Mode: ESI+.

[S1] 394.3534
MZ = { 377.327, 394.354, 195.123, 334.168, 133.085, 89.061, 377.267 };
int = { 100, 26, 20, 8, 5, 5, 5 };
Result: Ion C21H48NO5+, likely [M+NH4]+ of C21H44O5; structure open. Class: Organooxygen compounds. Estimated probability 0.91. It comes off at 115 s.
Fragment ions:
- 394.354 precursor
- 377.327 C21H45O5+
- 195.123 C8H19O5+
Candidates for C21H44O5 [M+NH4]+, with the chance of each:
- 2-[2-[2-(2-tridecoxyethoxy)ethoxy]ethoxy]ethanol, CCCCCCCCCCCCCOCCOCCOCCOCCO, p=0.26
- 2-[2-[2-[2-(11-methyldodecoxy)ethoxy]ethoxy]ethoxy]ethanol, CC(C)CCCCCCCCCCOCCOCCOCCOCCO, p=0.03
- none of these, p=0.71

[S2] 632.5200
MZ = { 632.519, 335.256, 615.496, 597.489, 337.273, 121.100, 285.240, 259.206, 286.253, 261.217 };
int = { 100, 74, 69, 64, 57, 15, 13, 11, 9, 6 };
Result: Ion C37H71NNaO5+; neutral C37H71NO5, RDBE 3; structure open. It comes off at 419 s.
Fragment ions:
- 632.519 precursor
- 615.496 C37H68NaO5+
- 286.253 C20H32N+
- 261.217 C16H30NaO+
- 259.206 C18H27O+

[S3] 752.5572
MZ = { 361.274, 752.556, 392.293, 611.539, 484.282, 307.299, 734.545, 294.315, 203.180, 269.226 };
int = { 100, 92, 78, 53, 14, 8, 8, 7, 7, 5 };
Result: Lipid PE O-38:5 (C43H78NO7P, [M+H]+); chains and positions are not fixed. Estimated probability 0.99. It comes off at 439 s.
Fragment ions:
- 752.556 precursor
- 734.545 C43H77NO6P+
- 611.539 C41H71O3+
- 484.282 C25H43NO6P+
- 361.274 C23H37O3+
- 307.299 C21H39O+
- 294.315 C20H40N+
- 269.226 C20H29+
- 203.180 C15H23+

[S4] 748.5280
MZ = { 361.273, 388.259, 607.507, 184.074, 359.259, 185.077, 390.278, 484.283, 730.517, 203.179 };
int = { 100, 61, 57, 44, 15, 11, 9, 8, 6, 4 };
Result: Ion formula C43H75NO7P+; adduct and structure open. Class: Glycerophospholipids. Estimated probability 1.00. It comes off at 383 s.
Fragment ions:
- 730.517 C43H73NO6P+
- 484.283 C25H43NO6P+
- 388.259 C20H39NO4P+
- 361.273 C23H37O3+
- 359.259 C23H35O3+
- 203.179 C15H23+
- 184.074 C5H15NO4P+

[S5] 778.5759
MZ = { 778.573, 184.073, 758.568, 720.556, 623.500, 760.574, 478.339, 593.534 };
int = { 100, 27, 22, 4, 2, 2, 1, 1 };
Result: The ion is best explained as C45H81NO7P+. It comes off at 373 s.
Fragment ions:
- 778.573 precursor
- 184.073 C5H15NO4P+

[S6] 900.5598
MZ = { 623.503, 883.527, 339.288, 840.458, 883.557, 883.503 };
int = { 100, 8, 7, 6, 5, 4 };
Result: PI 38:6, C47H79O13P, [M+NH4]+; phosphatidylinositol by its class-specific fragments. It comes off at 306 s.
Fragment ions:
- 339.288 C21H39O3+

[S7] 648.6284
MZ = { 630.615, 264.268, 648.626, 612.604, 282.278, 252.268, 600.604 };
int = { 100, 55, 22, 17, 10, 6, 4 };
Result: Level 3: Cer 18:1;O2/24:1 | C42H81NO3 | [M+H]+. It comes off at 512 s.
Fragment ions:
- 648.626 precursor
- 630.615 C42H80NO2+
- 612.604 C42H78NO+
- 282.278 C18H36NO+
- 264.268 C18H34N+
- 252.268 C17H34N+

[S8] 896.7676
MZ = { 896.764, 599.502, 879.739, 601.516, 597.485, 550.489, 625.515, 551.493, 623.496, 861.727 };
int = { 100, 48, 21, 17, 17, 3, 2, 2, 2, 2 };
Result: [M+NH4]+ of TG 54:6, C57H98O6 (rule-based lipid annotation). It comes off at 608 s.
Fragment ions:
- 896.764 precursor
- 879.739 C57H99O6+
- 625.515 C41H69O4+
- 601.516 C39H69O4+
- 599.502 C39H67O4+
- 597.485 C39H65O4+

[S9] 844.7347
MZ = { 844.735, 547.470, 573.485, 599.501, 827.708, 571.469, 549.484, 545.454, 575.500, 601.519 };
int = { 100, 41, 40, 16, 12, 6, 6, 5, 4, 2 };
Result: Lipid: TG 50:4 (C53H94O6, [M+NH4]+). It comes off at 600 s.
Fragment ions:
- 844.735 precursor
- 827.708 C53H95O6+
- 601.519 C39H69O4+
- 599.501 C39H67O4+
- 575.500 C37H67O4+
- 573.485 C37H65O4+
- 571.469 C37H63O4+
- 547.470 C35H63O4+
- 545.454 C35H61O4+

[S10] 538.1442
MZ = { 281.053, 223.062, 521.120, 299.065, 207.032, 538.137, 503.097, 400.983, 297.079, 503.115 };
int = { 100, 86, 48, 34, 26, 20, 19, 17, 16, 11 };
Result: Not annotated. It comes off at 287 s.

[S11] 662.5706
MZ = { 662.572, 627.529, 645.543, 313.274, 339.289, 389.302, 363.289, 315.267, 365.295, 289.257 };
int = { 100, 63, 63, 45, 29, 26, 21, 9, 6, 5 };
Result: DG 38:4, C41H72O5, [M+NH4]+; diacylglycerol by its class-specific fragments. It comes off at 477 s.
Fragment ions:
- 662.572 precursor
- 645.543 C41H73O5+
- 363.289 C23H39O3+
- 339.289 C21H39O3+
- 315.267 C22H35O+
- 313.274 C19H37O3+

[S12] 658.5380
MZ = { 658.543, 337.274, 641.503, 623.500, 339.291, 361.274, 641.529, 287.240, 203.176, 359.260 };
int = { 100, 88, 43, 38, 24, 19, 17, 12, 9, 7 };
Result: Ion formula C41H72NO5+; adduct and structure open. Class: Glycerolipids. Estimated probability 1.00. It comes off at 439 s.
Fragment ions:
- 658.543 precursor
- 623.500 C41H67O4+
- 361.274 C23H37O3+
- 359.260 C23H35O3+
- 339.291 C21H39O3+
- 337.274 C21H37O3+

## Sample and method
Source: Mus musculus
Genotype: db/db diabetic
Method: positive ion mode
Material: Kidney
Health: diabetic
Dataset: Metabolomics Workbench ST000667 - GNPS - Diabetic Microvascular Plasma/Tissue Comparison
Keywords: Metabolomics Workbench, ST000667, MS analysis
